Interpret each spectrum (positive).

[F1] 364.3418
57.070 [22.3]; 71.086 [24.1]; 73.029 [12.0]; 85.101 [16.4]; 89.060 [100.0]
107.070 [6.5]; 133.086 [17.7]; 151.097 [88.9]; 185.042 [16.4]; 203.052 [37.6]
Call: Likely formula C20H42O4 ([M+NH4]+, ion C20H46NO4+). Class: Organooxygen compounds. Confidence 0.91. Retention time: 2.7 min.
Possible structures for C20H42O4 [M+NH4]+ (probability): 2-[2-(2-tetradecoxyethoxy)ethoxy]ethanol, CCCCCCCCCCCCCCOCCOCCOCCO: 0.53; other: 0.47
Annotated peaks: m/z 57.070 C4H9+; m/z 71.086 C5H11+; m/z 73.029 C3H5O2+; m/z 85.101 C6H13+; m/z 107.070 C4H11O3+; m/z 151.097 C6H15O4+

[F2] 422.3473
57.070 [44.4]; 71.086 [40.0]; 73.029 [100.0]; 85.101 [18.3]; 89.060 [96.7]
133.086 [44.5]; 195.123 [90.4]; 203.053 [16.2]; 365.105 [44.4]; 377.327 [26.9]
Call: Likely formula C22H44O6 ([M+NH4]+, ion C22H48NO6+). Class: Carboxylic acids and derivatives. Confidence 0.92. Retention time: 2.7 min.
Possible structures for C22H44O6 [M+NH4]+ (probability): CCCCCCCCCCCCCOCCOCCOCCOCCOC=O (in silico): 0.20; other: 0.80
Annotated peaks: m/z 57.070 C4H9+; m/z 71.086 C5H11+; m/z 73.029 C3H5O2+; m/z 85.101 C6H13+; m/z 195.123 C8H19O5+; m/z 377.327 C21H45O5+ loss of CH3NO

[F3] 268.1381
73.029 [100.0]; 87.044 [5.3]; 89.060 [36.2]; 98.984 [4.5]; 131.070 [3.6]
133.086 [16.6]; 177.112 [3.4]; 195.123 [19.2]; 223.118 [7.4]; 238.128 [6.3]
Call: Likely formula C10H18O7 ([M+NH4]+, ion C10H22NO7+). Confidence 0.97. Retention time: 2.7 min.
Possible structures for C10H18O7 [M+NH4]+ (probability): 2-[2-[2-(2-formyloxyethoxy)ethoxy]ethoxy]ethyl formate, O=COCCOCCOCCOCCOC=O: 0.26; O=CC(=O)OCCOCCOCCOCCO (in silico): 0.06; other: 0.68
Annotated peaks: m/z 73.029 C3H5O2+; m/z 87.044 C4H7O2+; m/z 89.060 C4H9O2+; m/z 195.123 C8H19O5+ loss of C2H3NO2; m/z 223.118 C9H19O6+ loss of CH3NO; m/z 238.128 C9H20NO6+ loss of CH2O

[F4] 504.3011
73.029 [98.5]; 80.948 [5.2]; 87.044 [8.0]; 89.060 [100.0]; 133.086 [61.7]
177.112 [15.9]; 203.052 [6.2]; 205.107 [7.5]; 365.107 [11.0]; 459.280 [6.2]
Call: Likely formula C21H42O12 ([M+NH4]+, ion C21H46NO12+). Confidence 0.93. Retention time: 2.7 min.
Annotated peaks: m/z 73.029 C3H5O2+; m/z 87.044 C4H7O2+; m/z 89.060 C4H9O2+; m/z 177.112 C8H17O4+; m/z 205.107 C9H17O5+; m/z 459.280 C20H43O11+ loss of CH3NO

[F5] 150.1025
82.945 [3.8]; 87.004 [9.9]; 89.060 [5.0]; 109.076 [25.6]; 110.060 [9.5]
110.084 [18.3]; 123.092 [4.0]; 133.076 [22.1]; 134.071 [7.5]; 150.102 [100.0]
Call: Ion formula C8H12N3+; adduct and structure open. Confidence 1.00. Retention time: 2.8 min.
Annotated peaks: m/z 109.076 C6H9N2+ loss of C2H3N; m/z 123.092 C7H11N2+ loss of HCN; m/z 134.071 C7H8N3+ loss of CH4; m/z 150.102 precursor

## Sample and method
Mass spectrometer: Q Exactive
Sample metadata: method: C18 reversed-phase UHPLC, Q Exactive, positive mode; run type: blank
Dataset: EMP 500 Metabolomics
